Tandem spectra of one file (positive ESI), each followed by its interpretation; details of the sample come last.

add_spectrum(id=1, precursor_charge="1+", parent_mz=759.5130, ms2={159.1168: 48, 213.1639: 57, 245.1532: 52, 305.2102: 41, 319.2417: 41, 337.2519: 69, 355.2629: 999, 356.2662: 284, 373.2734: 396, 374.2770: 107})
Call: Unknown. Retention 264 s.

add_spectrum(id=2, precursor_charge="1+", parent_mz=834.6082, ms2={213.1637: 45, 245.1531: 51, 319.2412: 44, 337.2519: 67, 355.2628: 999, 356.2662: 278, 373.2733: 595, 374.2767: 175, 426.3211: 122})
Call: Fragments: 426.3211 C24H44NO5+, 373.2733 C24H37O3+, 355.2628 C24H35O2+. Composition C48H84NO10+; not identified further. Retention 262 s.

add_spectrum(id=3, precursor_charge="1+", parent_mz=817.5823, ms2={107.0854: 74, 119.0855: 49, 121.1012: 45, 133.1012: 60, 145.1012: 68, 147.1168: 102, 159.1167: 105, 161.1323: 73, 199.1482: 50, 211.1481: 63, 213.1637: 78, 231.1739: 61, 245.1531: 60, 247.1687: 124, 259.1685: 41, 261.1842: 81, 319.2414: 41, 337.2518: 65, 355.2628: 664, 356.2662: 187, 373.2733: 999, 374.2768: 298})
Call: Composition C48H81O10+; not identified further. Retention 258 s.
Chance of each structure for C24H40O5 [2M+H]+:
cholic acid, CC(CCC(=O)O)C1CCC2C3C(O)CC4CC(O)CCC4(C)C3CC(O)C12C 0.30
other 0.70

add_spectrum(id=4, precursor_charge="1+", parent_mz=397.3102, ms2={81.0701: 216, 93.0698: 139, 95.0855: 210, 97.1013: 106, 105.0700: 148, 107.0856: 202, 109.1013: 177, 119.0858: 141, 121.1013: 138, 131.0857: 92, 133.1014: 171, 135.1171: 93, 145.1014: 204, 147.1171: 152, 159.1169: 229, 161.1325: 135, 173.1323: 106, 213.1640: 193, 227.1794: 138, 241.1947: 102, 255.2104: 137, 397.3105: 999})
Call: Composition C27H41O2+; not identified further. Class: Steroids and steroid derivatives. Retention 273 s.

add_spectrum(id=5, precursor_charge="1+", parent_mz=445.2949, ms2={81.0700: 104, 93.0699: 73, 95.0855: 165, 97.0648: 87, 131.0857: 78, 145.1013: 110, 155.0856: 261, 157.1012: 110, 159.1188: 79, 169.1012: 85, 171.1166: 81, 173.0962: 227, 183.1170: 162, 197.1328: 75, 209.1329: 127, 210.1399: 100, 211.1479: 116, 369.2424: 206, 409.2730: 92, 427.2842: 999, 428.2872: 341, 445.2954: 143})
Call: Composition C27H41O5+; not identified further. Retention 274 s.

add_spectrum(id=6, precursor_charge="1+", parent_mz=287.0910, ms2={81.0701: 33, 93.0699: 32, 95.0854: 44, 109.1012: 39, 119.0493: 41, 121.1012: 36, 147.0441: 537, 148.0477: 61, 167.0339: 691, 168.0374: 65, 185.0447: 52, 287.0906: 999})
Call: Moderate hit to Sakuranetin, COc1cc(O)c2c(c1)OC(c1ccc(O)cc1)CC2=O; C16H14O5 as [M+H]+. The formula is firmer than the structure. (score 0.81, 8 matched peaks). Retention 269 s.

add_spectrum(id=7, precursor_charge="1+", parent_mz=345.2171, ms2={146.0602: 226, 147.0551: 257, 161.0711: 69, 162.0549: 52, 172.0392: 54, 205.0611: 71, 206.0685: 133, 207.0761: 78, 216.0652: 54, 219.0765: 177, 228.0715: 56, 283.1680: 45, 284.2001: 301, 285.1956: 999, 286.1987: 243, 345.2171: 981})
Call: Fragments: 285.1956 C18H25N2O+, 284.2001 C19H26NO+, 219.0765 C11H11N2O3+, 207.0761 C10H11N2O3+, 147.0551 C8H7N2O+, 146.0602 C9H8NO+. C20H29N2O3+; most likely C20H28N2O3 as [M+H]+. No structure assigned. Retention 270 s.

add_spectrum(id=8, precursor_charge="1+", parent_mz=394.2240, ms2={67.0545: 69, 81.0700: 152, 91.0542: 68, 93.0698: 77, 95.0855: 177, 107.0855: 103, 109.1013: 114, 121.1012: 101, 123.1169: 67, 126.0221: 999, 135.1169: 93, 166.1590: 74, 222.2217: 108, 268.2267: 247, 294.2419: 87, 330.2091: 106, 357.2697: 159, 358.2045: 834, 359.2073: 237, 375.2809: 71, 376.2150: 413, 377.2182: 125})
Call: C18H36NO6S+; most likely C18H35NO6S as [M+H]+. No structure assigned. Retention 252 s.
Chance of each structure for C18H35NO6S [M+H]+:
O=C(O)CCCCCCCCCCCCCCC(=O)NCCS(=O)(=O)O (in silico) 0.19
other 0.81

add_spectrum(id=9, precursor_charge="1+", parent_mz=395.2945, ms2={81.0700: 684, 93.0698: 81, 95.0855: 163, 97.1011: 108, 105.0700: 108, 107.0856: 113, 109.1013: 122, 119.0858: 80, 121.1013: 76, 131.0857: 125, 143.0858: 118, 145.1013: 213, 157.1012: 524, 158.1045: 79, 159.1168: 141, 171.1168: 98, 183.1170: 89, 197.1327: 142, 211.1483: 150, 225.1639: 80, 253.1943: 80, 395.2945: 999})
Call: Fragment formulas: 157.1012 C12H13+, 145.1013 C11H13+, 81.0700 C6H9+. Composition C27H39O2+; not identified further. Class: Steroids and steroid derivatives. Retention 266 s.

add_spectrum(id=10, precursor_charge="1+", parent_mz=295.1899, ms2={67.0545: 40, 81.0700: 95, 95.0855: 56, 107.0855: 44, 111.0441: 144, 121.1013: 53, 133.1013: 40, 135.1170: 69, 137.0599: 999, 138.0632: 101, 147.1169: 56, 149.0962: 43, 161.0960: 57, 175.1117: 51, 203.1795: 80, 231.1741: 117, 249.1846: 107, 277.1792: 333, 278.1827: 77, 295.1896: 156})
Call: Composition C17H27O4+; not identified further. Retention 268 s.

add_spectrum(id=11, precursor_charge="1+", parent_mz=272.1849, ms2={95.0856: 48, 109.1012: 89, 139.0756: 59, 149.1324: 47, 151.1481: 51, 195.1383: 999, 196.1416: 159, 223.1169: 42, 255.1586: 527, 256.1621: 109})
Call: Main product ions: 255.1586 C14H23O4+, 195.1383 C12H19O2+, 109.1012 C8H13+. Composition C14H26NO4+; not identified further. Retention 256 s.

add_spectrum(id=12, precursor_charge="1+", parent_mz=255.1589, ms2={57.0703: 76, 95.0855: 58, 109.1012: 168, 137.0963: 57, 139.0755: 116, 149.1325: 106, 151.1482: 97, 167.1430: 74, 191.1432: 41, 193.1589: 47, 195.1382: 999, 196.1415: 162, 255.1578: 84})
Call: Fragments: 195.1382 C12H19O2+, 109.1012 C8H13+. C14H23O4+; most likely C14H22O4 as [M+H]+. No structure assigned. Retention 255 s.

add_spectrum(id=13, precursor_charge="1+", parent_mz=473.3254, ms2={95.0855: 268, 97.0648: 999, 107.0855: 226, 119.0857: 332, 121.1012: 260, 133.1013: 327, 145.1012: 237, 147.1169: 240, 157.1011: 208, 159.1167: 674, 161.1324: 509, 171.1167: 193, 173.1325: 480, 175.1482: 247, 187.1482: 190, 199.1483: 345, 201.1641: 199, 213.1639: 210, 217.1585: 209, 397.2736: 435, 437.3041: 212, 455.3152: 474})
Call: Level 3: related to the [M+H-H2O]+ ion of Asiatic Acid, CC1CCC2(C(=O)O)CCC3(C)C(=CCC4C5(C)CC(O)C(O)C(C)(CO)C5CCC43C)C2C1C, with +O -CH2 (+1.9793 Da). Ion formula C29H45O5+. Treat the relationship as a lead only. Retention 255 s.

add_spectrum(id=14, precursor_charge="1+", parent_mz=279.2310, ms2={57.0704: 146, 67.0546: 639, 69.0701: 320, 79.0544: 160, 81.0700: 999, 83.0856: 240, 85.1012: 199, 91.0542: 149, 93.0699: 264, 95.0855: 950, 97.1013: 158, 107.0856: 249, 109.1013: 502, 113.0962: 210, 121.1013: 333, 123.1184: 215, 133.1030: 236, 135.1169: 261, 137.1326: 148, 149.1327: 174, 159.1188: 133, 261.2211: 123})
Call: Composition C18H31O2+; not identified further. Retention 275 s.

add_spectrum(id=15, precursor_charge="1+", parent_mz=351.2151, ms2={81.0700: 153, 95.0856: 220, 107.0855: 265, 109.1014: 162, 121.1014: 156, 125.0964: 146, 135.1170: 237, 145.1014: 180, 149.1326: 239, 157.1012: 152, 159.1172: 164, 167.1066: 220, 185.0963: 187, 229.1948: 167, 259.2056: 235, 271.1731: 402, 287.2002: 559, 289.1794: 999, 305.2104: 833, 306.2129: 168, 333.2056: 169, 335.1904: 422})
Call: Main product ions: 305.2104 C19H29O3+, 289.1794 C18H25O3+, 287.2002 C19H27O2+, 107.0855 C8H11+. C20H31O5+; most likely C20H30O5 as [M+H]+. No structure assigned. Retention 266 s.

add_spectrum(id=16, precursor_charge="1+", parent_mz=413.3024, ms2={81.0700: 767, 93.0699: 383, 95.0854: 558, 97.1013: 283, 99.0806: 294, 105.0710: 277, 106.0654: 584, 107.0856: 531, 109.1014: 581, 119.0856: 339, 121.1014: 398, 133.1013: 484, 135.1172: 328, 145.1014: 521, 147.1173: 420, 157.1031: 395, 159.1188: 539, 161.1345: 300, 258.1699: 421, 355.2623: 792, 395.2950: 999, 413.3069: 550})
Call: Composition C27H41O3+; not identified further. Retention 260 s.

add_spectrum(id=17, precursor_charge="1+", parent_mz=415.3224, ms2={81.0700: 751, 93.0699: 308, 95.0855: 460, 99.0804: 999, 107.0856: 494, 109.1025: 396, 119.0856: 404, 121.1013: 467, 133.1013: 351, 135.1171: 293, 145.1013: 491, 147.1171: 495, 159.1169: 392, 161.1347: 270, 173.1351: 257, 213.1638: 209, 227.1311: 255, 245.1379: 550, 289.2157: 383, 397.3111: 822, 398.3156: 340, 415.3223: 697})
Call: Fragment formulas: 397.3111 C27H41O2+, 147.1171 C11H15+, 99.0804 C6H11O+, 81.0700 C6H9+. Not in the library, but it fragments like zymosterone (CC(C)=CCCC(C)C1CCC2C3=C(CCC21C)C1(C)CCC(=O)CC1CC3) offset by +31.9898 = +O2. Ion C27H43O3+, neutral C27H42O3. Treat the relationship as a lead only. Retention 257 s.

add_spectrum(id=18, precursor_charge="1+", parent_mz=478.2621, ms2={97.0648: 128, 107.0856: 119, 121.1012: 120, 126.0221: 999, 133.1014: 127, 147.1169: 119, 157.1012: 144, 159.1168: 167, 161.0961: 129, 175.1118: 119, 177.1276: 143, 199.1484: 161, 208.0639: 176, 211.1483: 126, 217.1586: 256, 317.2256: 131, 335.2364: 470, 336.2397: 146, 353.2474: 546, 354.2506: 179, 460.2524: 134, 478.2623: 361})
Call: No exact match. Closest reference: taurohyocholic acid, CC(CCC(=O)NCCS(=O)(=O)O)C1CCC2C3C(O)C(O)C4CC(O)CCC4(C)C3CCC12C ([M+H-2H2O]+ 480.2778), shifted by -2.0157 (-H2). Ion formula C26H40NO5S+. The link is tentative. Retention 256 s.

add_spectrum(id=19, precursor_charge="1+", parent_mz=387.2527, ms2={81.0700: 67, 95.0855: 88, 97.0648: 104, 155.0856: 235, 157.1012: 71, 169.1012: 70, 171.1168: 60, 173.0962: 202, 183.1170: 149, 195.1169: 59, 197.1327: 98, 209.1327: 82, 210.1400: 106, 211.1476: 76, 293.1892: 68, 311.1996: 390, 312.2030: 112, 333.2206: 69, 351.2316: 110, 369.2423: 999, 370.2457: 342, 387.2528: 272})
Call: Composition C24H35O4+; not identified further. Retention 273 s.
Chance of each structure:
12alpha-hydroxy-3-oxochola-4,6-dien-24-oate, CC(CCC(=O)O)C1CCC2C3C=CC4=CC(=O)CCC4(C)C3CC(O)C12C as [M+H]+ 0.30
7alpha,12alpha-dihydroxy-3-oxochol-4-en-24-oate, CC(CCC(=O)O)C1CCC2C3C(O)CC4=CC(=O)CCC4(C)C3CC(O)C12C as [M+H-H2O]+ 0.05
other 0.65

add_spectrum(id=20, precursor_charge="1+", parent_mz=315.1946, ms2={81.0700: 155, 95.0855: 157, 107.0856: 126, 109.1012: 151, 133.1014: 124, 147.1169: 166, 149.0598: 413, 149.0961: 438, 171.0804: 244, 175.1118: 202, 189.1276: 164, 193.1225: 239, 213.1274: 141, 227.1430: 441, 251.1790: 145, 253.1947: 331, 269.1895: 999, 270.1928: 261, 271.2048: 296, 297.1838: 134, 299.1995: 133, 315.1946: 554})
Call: Composition C20H27O3+; not identified further. Retention 252 s.

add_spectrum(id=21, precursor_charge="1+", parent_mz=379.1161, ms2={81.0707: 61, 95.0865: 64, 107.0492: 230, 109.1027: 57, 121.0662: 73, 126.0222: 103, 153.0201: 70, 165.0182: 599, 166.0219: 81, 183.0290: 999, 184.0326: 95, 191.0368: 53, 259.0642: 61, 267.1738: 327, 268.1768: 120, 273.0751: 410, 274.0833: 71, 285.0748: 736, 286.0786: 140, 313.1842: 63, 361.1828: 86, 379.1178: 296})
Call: Fragment formulas: 285.0748 C16H13O5+, 273.0751 C15H13O5+, 183.0290 C8H7O5+, 165.0182 C8H5O4+, 107.0492 C7H7O+, 95.0865 C7H11+. C22H19O6+; most likely C22H18O6 as [M+H]+. No structure assigned. Class: Diarylheptanoids. Retention 260 s.
Chance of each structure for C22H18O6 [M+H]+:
Phelligrin A, O=C1CC(c2ccc(O)cc2)Oc2cc(O)c(Cc3ccccc3O)c(O)c21 0.26
O=C1CC(c2ccc(O)cc2)Oc2c(Cc3ccccc3O)c(O)cc(O)c21 (in silico) 0.05
other 0.69

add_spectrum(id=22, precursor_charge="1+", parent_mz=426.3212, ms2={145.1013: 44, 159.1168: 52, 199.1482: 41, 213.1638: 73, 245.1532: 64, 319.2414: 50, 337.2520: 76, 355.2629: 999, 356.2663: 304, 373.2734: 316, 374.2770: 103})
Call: C24H40O5, seen as [M+NH4]+. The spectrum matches cholic acid, C(=O)(O)CCC(C)C1CCC2C3C(O)CC4CC(O)CCC4(C)C3CC(O)C12C (MSI level 2). Retention 263 s.

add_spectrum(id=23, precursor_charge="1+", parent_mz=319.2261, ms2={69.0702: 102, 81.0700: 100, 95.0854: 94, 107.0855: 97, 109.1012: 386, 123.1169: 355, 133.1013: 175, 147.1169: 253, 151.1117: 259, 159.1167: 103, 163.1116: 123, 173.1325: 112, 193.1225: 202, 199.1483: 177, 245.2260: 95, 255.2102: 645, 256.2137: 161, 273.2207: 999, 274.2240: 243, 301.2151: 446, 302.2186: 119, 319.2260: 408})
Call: Composition C20H31O3+; not identified further. Retention 269 s.

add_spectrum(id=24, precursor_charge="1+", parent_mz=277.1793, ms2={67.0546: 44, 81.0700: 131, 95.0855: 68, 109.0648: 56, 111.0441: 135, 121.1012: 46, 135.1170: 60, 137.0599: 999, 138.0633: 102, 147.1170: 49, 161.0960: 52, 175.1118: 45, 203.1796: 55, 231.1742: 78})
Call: Assigned ions: 231.1742 C16H23O+, 137.0599 C8H9O2+, 111.0441 C6H7O2+, 81.0700 C6H9+. Composition C17H25O3+; not identified further. Retention 268 s.

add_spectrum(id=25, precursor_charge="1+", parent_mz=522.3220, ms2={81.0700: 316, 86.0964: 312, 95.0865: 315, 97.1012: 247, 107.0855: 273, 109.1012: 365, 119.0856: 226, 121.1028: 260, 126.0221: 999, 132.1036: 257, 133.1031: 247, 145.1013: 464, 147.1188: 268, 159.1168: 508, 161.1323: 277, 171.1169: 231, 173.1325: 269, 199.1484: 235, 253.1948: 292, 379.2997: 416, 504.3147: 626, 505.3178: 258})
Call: Level 4: C29H48NO5S+. Retention 255 s.

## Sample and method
Sample origin: Mus musculus
Acquired on: Q-Exactive
Preparation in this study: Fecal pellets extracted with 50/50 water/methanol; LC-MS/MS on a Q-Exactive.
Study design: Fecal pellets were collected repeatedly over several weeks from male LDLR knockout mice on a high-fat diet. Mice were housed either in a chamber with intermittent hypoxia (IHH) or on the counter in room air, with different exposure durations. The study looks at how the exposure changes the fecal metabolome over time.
Time: collection 2
Dose: 4 weeks
Genotype: LDLR knockout
Material: feces
Extract: 50/50 water/methanol
Treatment: intermittent hypoxia (IHH)
Medium: high-fat diet
Latitude and longitude as deposited: 32.84 N, 117.26 W
Setting: In chamber
Cage: 10
Title: Mouse Fecal Metabolites
Tags: Mouse, Fecal, Feces
Accession: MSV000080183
